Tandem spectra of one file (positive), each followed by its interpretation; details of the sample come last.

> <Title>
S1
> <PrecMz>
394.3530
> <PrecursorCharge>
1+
peak 57.0704 / 10 (C4H9+)
peak 60.9058 / 5
peak 71.0858 / 11 (C5H11+)
peak 85.1014 / 9 (C6H13+)
peak 85.9636 / 6
peak 89.0598 / 100
peak 91.8926 / 14
peak 130.1005 / 6
peak 133.0863 / 43
peak 151.0968 / 7 (C6H15O4+)
peak 159.0783 / 6
peak 167.1870 / 5
peak 177.1121 / 7
peak 195.1232 / 85 (C8H19O5+)
peak 196.1266 / 11
peak 197.1281 / 6
peak 222.1326 / 5
peak 335.8397 / 5
peak 341.2159 / 7
peak 394.3486 / 6
Result: C21H48NO5+; most likely C21H44O5 as [M+NH4]+. No structure assigned. Likely class: Organooxygen compounds. (p = 0.95). Observed at 6.8 min.
Ranked candidates for C21H44O5 [M+NH4]+: 13% 2-[2-[2-(2-tridecoxyethoxy)ethoxy]ethoxy]ethanol, CCCCCCCCCCCCCOCCOCCOCCOCCO; 6% 2-[2-[2-(2-tridecan-7-yloxyethoxy)ethoxy]ethoxy]ethanol, CCCCCCC(CCCCCC)OCCOCCOCCOCCO; 4% CCCCCCCCCCCC(C)OCCOCCOCCOCCO (in silico); 77% something else

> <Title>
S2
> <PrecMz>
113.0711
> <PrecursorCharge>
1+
peak 58.0657 / 10 (C3H8N+)
peak 59.0609 / 1
peak 68.0499 / 3 (C4H6N+)
peak 69.0451 / 42 (C3H5N2+)
peak 70.0484 / 2
peak 70.0655 / 10 (C4H8N+)
peak 71.0608 / 3 (C3H7N2+)
peak 72.0811 / 4
peak 83.0604 / 2 (C4H7N2+)
peak 85.0761 / 4 (C4H9N2+)
peak 86.0601 / 2 (C4H8NO+)
peak 95.0604 / 8 (C5H7N2+)
peak 96.0445 / 2 (C5H6NO+)
peak 96.0807 / 8
peak 97.0762 / 3
peak 113.0711 / 100 (C5H9N2O+ (precursor))
Result: C5H9N2O+; most likely C5H8N2O as [M+H]+. No structure assigned. (p = 0.85). Observed at 6.8 min.
Ranked candidates for C5H8N2O [M+H]+: 25% OCCn1ccnc1; 75% something else

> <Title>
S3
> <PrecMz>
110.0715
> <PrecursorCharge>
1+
peak 55.0548 / 1 (C4H7+)
peak 56.0500 / 1 (C3H6N+)
peak 68.0499 / 5 (C4H6N+)
peak 69.0451 / 14 (C3H5N2+)
peak 70.0291 / 1
peak 70.0655 / 9 (C4H8N+)
peak 82.0654 / 1
peak 83.0606 / 4 (C4H7N2+)
peak 84.0448 / 1
peak 87.0042 / 6
peak 88.0044 / 2
peak 93.0448 / 4 (C5H5N2+)
peak 93.0699 / 1
peak 94.0652 / 1
peak 96.0556 / 1 (C4H6N3+)
peak 97.0096 / 1
peak 110.0715 / 100 (C5H8N3+ (precursor))
Result: The ion is C5H8N3+. (p = 1.00). Observed at 6.8 min.

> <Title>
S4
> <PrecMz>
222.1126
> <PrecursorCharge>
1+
peak 58.0656 / 49 (C3H8N+)
peak 59.0735 / 5
peak 73.0287 / 9 (C3H5O2+)
peak 89.0596 / 4
peak 91.0543 / 16 (C7H7+)
peak 93.0698 / 7 (C7H9+)
peak 113.9640 / 32
peak 119.0495 / 50 (C8H7O+)
peak 135.0444 / 13 (C8H7O2+)
peak 139.9635 / 5
peak 140.9622 / 9
peak 141.9589 / 42
peak 155.9749 / 9
peak 159.9693 / 25
peak 163.0390 / 9 (C9H7O3+)
peak 165.0549 / 10 (C9H9O3+)
peak 177.9568 / 6
peak 178.1229 / 43 (C11H16NO+)
peak 179.1262 / 5
peak 182.9856 / 5
peak 200.9729 / 8
peak 222.1127 / 100 (C12H16NO3+ (precursor))
Result: The ion is C12H16NO3+. (p = 1.00). Observed at 6.8 min.

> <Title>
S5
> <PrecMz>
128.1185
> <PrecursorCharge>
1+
peak 58.0657 / 6 (C3H8N+)
peak 59.0609 / 26 (C2H7N2+)
peak 60.0449 / 20
peak 68.0499 / 3
peak 70.0655 / 40 (C4H8N+)
peak 71.0690 / 2
peak 82.0656 / 7 (C5H8N+)
peak 83.0606 / 13 (C4H7N2+)
peak 84.0446 / 3
peak 84.0811 / 7 (C5H10N+)
peak 85.0399 / 3
peak 85.0762 / 33 (C4H9N2+)
peak 86.0604 / 7
peak 86.0967 / 3
peak 87.0554 / 3
peak 87.0920 / 5 (C4H11N2+)
peak 88.0760 / 4
peak 100.0759 / 11
peak 111.0559 / 3
peak 111.0919 / 100 (C6H11N2+)
peak 112.0952 / 8
peak 128.1183 / 15 (C6H14N3+ (precursor))
Result: The ion is C6H14N3+. (p = 1.00). Observed at 6.9 min.
Ranked candidates for C6H13N3 [M+H]+: 10% 2-(2-methyl-4,5-dihydroimidazol-1-yl)ethanamine, CC1=NCCN1CCN; 90% something else

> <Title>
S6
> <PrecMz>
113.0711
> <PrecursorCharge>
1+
peak 55.0548 / 2 (C4H7+)
peak 56.0500 / 5 (C3H6N+)
peak 58.0656 / 10 (C3H8N+)
peak 59.0608 / 2 (C2H7N2+)
peak 68.0499 / 3 (C4H6N+)
peak 69.0451 / 41 (C3H5N2+)
peak 70.0655 / 15 (C4H8N+)
peak 71.0608 / 7 (C3H7N2+)
peak 71.0688 / 1
peak 72.0448 / 1
peak 72.0811 / 5
peak 73.0763 / 2
peak 83.0605 / 2 (C4H7N2+)
peak 85.0761 / 5 (C4H9N2+)
peak 86.0602 / 2
peak 91.8925 / 2
peak 95.0604 / 17 (C5H7N2+)
peak 96.0442 / 2
peak 96.0637 / 2
peak 96.0808 / 10
peak 97.0761 / 4
peak 113.0711 / 100 (C5H9N2O+ (precursor))
Result: C5H9N2O+; most likely C5H8N2O as [M+H]+. No structure assigned. (p = 0.83). Observed at 7.0 min.
Ranked candidates for C5H8N2O [M+H]+: 25% OCCn1ccnc1; 75% something else

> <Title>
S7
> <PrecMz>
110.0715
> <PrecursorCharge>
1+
peak 56.0500 / 1 (C3H6N+)
peak 58.0530 / 1
peak 68.0499 / 8 (C4H6N+)
peak 69.0451 / 15 (C3H5N2+)
peak 70.0655 / 8 (C4H8N+)
peak 82.0653 / 2
peak 83.0606 / 4 (C4H7N2+)
peak 87.0041 / 2
peak 88.0046 / 1
peak 91.8915 / 1
peak 93.0447 / 3 (C5H5N2+)
peak 94.0653 / 2
peak 96.0557 / 1 (C4H6N3+)
peak 96.0685 / 1
peak 97.0097 / 1
peak 110.0715 / 100 (C5H8N3+ (precursor))
Result: The ion is C5H8N3+. (p = 1.00). Observed at 7.0 min.

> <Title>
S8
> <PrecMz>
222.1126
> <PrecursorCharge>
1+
peak 58.0656 / 53 (C3H8N+)
peak 73.0288 / 12 (C3H5O2+)
peak 91.0542 / 20 (C7H7+)
peak 93.0701 / 9 (C7H9+)
peak 113.9639 / 48
peak 119.0493 / 45 (C8H7O+)
peak 120.0529 / 5
peak 121.0651 / 7 (C8H9O+)
peak 131.9749 / 6
peak 135.0446 / 12 (C8H7O2+)
peak 137.9648 / 8
peak 141.9589 / 44
peak 155.9749 / 24
peak 156.9829 / 12
peak 159.9461 / 5
peak 159.9694 / 27
peak 163.0393 / 16 (C9H7O3+)
peak 165.0549 / 12 (C9H9O3+)
peak 177.9569 / 15
peak 178.1229 / 48 (C11H16NO+)
peak 200.9724 / 25
peak 222.1126 / 100 (C12H16NO3+ (precursor))
Result: The ion is C12H16NO3+. (p = 1.00). Observed at 7.0 min.

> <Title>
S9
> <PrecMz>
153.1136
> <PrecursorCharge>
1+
peak 59.0609 / 4
peak 68.0499 / 7 (C4H6N+)
peak 69.0450 / 6 (C3H5N2+)
peak 70.0655 / 17 (C4H8N+)
peak 71.0607 / 13 (C3H7N2+)
peak 72.0811 / 10 (C4H10N+)
peak 83.0606 / 7 (C4H7N2+)
peak 85.0762 / 13 (C4H9N2+)
peak 91.8909 / 5
peak 95.0604 / 21 (C5H7N2+)
peak 96.0807 / 4
peak 109.0762 / 8 (C6H9N2+)
peak 110.0714 / 26 (C5H8N3+)
peak 111.0792 / 19
peak 111.0918 / 47 (C6H11N2+)
peak 112.0871 / 100 (C5H10N3+)
peak 113.0904 / 5
peak 113.1076 / 6 (C6H13N2+)
peak 114.1028 / 5 (C5H12N3+)
peak 126.1028 / 4 (C6H12N3+)
peak 136.0873 / 25 (C7H10N3+)
peak 153.1137 / 83 (C7H13N4+ (precursor))
Result: The ion is C7H13N4+. (p = 0.98). Observed at 7.1 min.

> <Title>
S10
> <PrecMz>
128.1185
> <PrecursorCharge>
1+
peak 58.0656 / 3
peak 59.0609 / 29 (C2H7N2+)
peak 60.0449 / 16
peak 68.0498 / 2
peak 70.0655 / 44 (C4H8N+)
peak 71.0687 / 2
peak 72.0811 / 3
peak 82.0653 / 3
peak 83.0605 / 11 (C4H7N2+)
peak 84.0809 / 4 (C5H10N+)
peak 85.0762 / 32 (C4H9N2+)
peak 86.0602 / 4
peak 87.0919 / 4 (C4H11N2+)
peak 88.0758 / 3
peak 100.0758 / 6
peak 110.0714 / 3
peak 111.0554 / 3
peak 111.0918 / 100 (C6H11N2+)
peak 112.0952 / 6
peak 128.1185 / 15 (C6H14N3+ (precursor))
Result: The ion is C6H14N3+. (p = 1.00). Observed at 7.1 min.
Ranked candidates for C6H13N3 [M+H]+: 10% 2-(2-methyl-4,5-dihydroimidazol-1-yl)ethanamine, CC1=NCCN1CCN; 90% something else

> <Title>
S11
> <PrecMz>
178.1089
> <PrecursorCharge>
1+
peak 58.0656 / 6 (C3H8N+)
peak 68.0499 / 5 (C4H6N+)
peak 73.0287 / 11
peak 95.0604 / 24 (C5H7N2+)
peak 96.0556 / 13 (C4H6N3+)
peak 97.0762 / 4 (C5H9N2+)
peak 109.0764 / 8 (C6H9N2+)
peak 110.0712 / 14 (C5H8N3+)
peak 111.0917 / 7 (C6H11N2+)
peak 119.0494 / 17
peak 120.0560 / 6 (C6H6N3+)
peak 122.0715 / 4
peak 134.0716 / 4 (C7H8N3+)
peak 135.0668 / 6 (C6H7N4+)
peak 136.0873 / 25 (C7H10N3+)
peak 137.0825 / 100 (C6H9N4+)
peak 138.0663 / 4
peak 138.1029 / 5 (C7H12N3+)
peak 151.0981 / 5 (C7H11N4+)
peak 161.0822 / 20 (C8H9N4+)
peak 162.1029 / 4
peak 178.1092 / 24 (C8H12N5+ (precursor))
Result: The ion is C8H12N5+. (p = 1.00). Observed at 7.1 min.

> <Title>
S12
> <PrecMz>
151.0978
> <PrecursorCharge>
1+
peak 56.0500 / 6 (C3H6N+)
peak 68.0499 / 10 (C4H6N+)
peak 69.0451 / 12 (C3H5N2+)
peak 70.0655 / 9 (C4H8N+)
peak 83.0606 / 12 (C4H7N2+)
peak 85.0762 / 7 (C4H9N2+)
peak 89.0598 / 13
peak 93.0448 / 8 (C5H5N2+)
peak 95.0605 / 7 (C5H7N2+)
peak 97.0762 / 5 (C5H9N2+)
peak 107.0606 / 5 (C6H7N2+)
peak 108.0558 / 5 (C5H6N3+)
peak 109.0762 / 19 (C6H9N2+)
peak 110.0714 / 54 (C5H8N3+)
peak 111.0793 / 94
peak 111.0918 / 16 (C6H11N2+)
peak 112.0870 / 22 (C5H10N3+)
peak 122.0714 / 13 (C6H8N3+)
peak 124.0758 / 11
peak 124.0872 / 16 (C6H10N3+)
peak 134.0716 / 20 (C7H8N3+)
peak 151.0981 / 100 (C7H11N4+ (precursor))
Result: The ion is C7H11N4+. (p = 0.99). Observed at 7.1 min.

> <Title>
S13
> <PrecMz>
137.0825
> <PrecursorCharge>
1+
peak 55.0296 / 27 (C2H3N2+)
peak 56.0500 / 32 (C3H6N+)
peak 68.0498 / 20 (C4H6N+)
peak 69.0451 / 16 (C3H5N2+)
peak 70.0654 / 8 (C4H8N+)
peak 80.0497 / 7 (C5H6N+)
peak 81.0450 / 8 (C4H5N2+)
peak 82.0652 / 12 (C5H8N+)
peak 83.0605 / 18 (C4H7N2+)
peak 94.0652 / 9
peak 95.0605 / 49 (C5H7N2+)
peak 96.0557 / 100 (C4H6N3+)
peak 97.0398 / 7
peak 97.0635 / 13
peak 97.0762 / 42 (C5H9N2+)
peak 109.0763 / 22
peak 110.0715 / 23 (C5H8N3+)
peak 111.0555 / 25
peak 111.0918 / 7
peak 121.0399 / 14
peak 121.0762 / 26
peak 137.0826 / 77 (C6H9N4+ (precursor))
Result: The ion is C6H9N4+. (p = 0.96). Observed at 7.1 min.

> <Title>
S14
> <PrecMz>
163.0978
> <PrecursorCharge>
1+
peak 54.0344 / 43 (C3H4N+)
peak 68.0498 / 5 (C4H6N+)
peak 81.0449 / 47 (C4H5N2+)
peak 82.0527 / 44
peak 83.0605 / 6 (C4H7N2+)
peak 95.0604 / 12 (C5H7N2+)
peak 97.0761 / 8 (C5H9N2+)
peak 98.0714 / 6 (C4H8N3+)
peak 105.0338 / 7
peak 120.0558 / 6 (C6H6N3+)
peak 121.0637 / 8
peak 121.0762 / 11 (C7H9N2+)
peak 122.0715 / 100 (C6H8N3+)
peak 123.0667 / 15 (C5H7N4+)
peak 123.0748 / 7
peak 123.0792 / 45 (C6H9N3+•)
peak 124.0872 / 10 (C6H10N3+)
peak 136.0872 / 22 (C7H10N3+)
peak 140.0822 / 30
peak 146.0716 / 6 (C8H8N3+)
peak 148.0871 / 8
peak 163.0979 / 98 (C8H11N4+ (precursor))
Result: The ion is C8H11N4+. (p = 1.00). Observed at 7.2 min.

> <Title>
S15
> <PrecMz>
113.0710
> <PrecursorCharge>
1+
peak 54.0343 / 3 (C3H4N+)
peak 55.0548 / 2 (C4H7+)
peak 56.0500 / 9 (C3H6N+)
peak 58.0656 / 8 (C3H8N+)
peak 59.0608 / 4 (C2H7N2+)
peak 68.0498 / 6 (C4H6N+)
peak 69.0451 / 36 (C3H5N2+)
peak 70.0654 / 37 (C4H8N+)
peak 71.0607 / 29 (C3H7N2+)
peak 72.0447 / 3 (C3H6NO+)
peak 72.0640 / 2
peak 72.0685 / 1
peak 72.0811 / 8
peak 73.0763 / 4
peak 79.0544 / 2
peak 83.0605 / 6 (C4H7N2+)
peak 84.0810 / 1
peak 85.0762 / 12 (C4H9N2+)
peak 95.0604 / 26 (C5H7N2+)
peak 96.0808 / 21
peak 97.0761 / 11
peak 113.0711 / 100 (C5H9N2O+ (precursor))
Result: C5H9N2O+; most likely C5H8N2O as [M+H]+. No structure assigned. (p = 0.82). Observed at 7.2 min.
Ranked candidates for C5H8N2O [M+H]+: 24% OCCn1ccnc1; 76% something else

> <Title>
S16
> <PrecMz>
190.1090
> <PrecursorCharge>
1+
peak 56.0500 / 13 (C3H6N+)
peak 67.0295 / 22 (C3H3N2+)
peak 71.0494 / 11
peak 80.0496 / 11 (C5H6N+)
peak 107.0605 / 35 (C6H7N2+)
peak 108.0559 / 24 (C5H6N3+)
peak 109.0762 / 13 (C6H9N2+)
peak 110.0712 / 26 (C5H8N3+)
peak 111.0792 / 11
peak 122.0715 / 18 (C6H8N3+)
peak 124.0871 / 16 (C6H10N3+)
peak 125.0712 / 10
peak 132.9875 / 34
peak 134.0716 / 16 (C7H8N3+)
peak 136.0873 / 10 (C7H10N3+)
peak 148.0871 / 57 (C8H10N3+)
peak 149.0823 / 100 (C7H9N4+)
peak 150.0903 / 34 (C7H10N4+•)
peak 150.1029 / 13 (C8H12N3+)
peak 163.0978 / 25 (C8H11N4+)
peak 173.0822 / 27 (C9H9N4+)
peak 190.1090 / 93 (C9H12N5+ (precursor))
Result: The ion is C9H12N5+. (p = 0.99). Observed at 7.2 min.

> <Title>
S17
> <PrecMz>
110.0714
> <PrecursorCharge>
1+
peak 54.0342 / 1
peak 56.0498 / 1 (C3H6N+)
peak 58.0530 / 2
peak 66.0340 / 1
peak 67.0293 / 1 (C3H3N2+)
peak 68.0498 / 9 (C4H6N+)
peak 69.0451 / 20 (C3H5N2+)
peak 70.0529 / 1
peak 70.0655 / 9 (C4H8N+)
peak 81.0449 / 1 (C4H5N2+)
peak 82.0526 / 1
peak 82.0653 / 2
peak 83.0606 / 5 (C4H7N2+)
peak 84.0808 / 1
peak 88.0042 / 1
peak 93.0448 / 4 (C5H5N2+)
peak 94.0652 / 2
peak 95.0603 / 1
peak 96.0556 / 1 (C4H6N3+)
peak 96.0683 / 1
peak 108.0558 / 1
peak 110.0715 / 100 (C5H8N3+ (precursor))
Result: The ion is C5H8N3+. (p = 1.00). Observed at 7.2 min.

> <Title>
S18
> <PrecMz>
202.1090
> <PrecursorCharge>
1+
peak 79.0293 / 8 (C4H3N2+)
peak 91.8904 / 8
peak 93.0447 / 4 (C5H5N2+)
peak 95.0603 / 5 (C5H7N2+)
peak 110.0715 / 4 (C5H8N3+)
peak 120.0559 / 16 (C6H6N3+)
peak 121.0636 / 5
peak 123.0803 / 4
peak 128.1437 / 14
peak 134.0715 / 10 (C7H8N3+)
peak 136.0869 / 5 (C7H10N3+)
peak 149.0824 / 7 (C7H9N4+)
peak 159.8721 / 4
peak 161.0823 / 100 (C8H9N4+)
peak 162.0905 / 8
peak 162.9070 / 22
peak 175.0982 / 6 (C9H11N4+)
peak 179.0928 / 21
peak 202.1091 / 43 (C10H12N5+ (precursor))
Result: The ion is C10H12N5+. (p = 0.98). Observed at 7.2 min.

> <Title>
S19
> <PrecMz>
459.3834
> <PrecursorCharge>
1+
peak 69.0703 / 5 (C5H9+)
peak 83.0858 / 7 (C6H11+)
peak 95.0856 / 13 (C7H11+)
peak 97.1015 / 5 (C7H13+)
peak 107.0855 / 11 (C8H11+)
peak 109.1013 / 14 (C8H13+)
peak 119.0858 / 100 (C9H11+)
peak 121.1013 / 10 (C9H13+)
peak 123.1173 / 8 (C9H15+)
peak 133.1012 / 6 (C10H13+)
peak 135.0807 / 22 (C9H11O+)
peak 135.1169 / 7 (C10H15+)
peak 147.1174 / 6 (C11H15+)
peak 149.1327 / 11 (C11H17+)
peak 159.1172 / 5 (C12H15+)
peak 163.1485 / 8 (C12H19+)
peak 165.0914 / 15 (C10H13O2+)
peak 175.1486 / 7 (C13H19+)
peak 177.1642 / 7 (C13H21+)
peak 203.1790 / 5 (C15H23+)
peak 304.1956 / 5
peak 441.3721 / 6 (C30H49O2+)
Result: The ion is C30H51O3+. (p = 1.00). Observed at 7.2 min.

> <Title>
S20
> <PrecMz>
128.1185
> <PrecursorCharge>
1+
peak 58.0656 / 3
peak 59.0609 / 44 (C2H7N2+)
peak 60.0449 / 29
peak 68.0499 / 2
peak 70.0655 / 48 (C4H8N+)
peak 71.0688 / 3
peak 72.0811 / 2
peak 81.0449 / 2
peak 83.0606 / 16 (C4H7N2+)
peak 84.0809 / 3
peak 85.0762 / 36 (C4H9N2+)
peak 86.0602 / 4
peak 86.0713 / 3
peak 87.0917 / 3
peak 100.0758 / 3
peak 111.0554 / 2
peak 111.0918 / 100 (C6H11N2+)
peak 112.0951 / 6
peak 128.1185 / 16 (C6H14N3+ (precursor))
Result: The ion is C6H14N3+. (p = 1.00). Observed at 7.3 min.
Ranked candidates for C6H13N3 [M+H]+: 10% 2-(2-methyl-4,5-dihydroimidazol-1-yl)ethanamine, CC1=NCCN1CCN; 90% something else

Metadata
Organism: Homo sapiens
Mass spectrometer: Q Exactive
Study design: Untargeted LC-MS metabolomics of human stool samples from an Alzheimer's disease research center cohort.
Material: stool
Study: U19 Stanford ADRC Samples
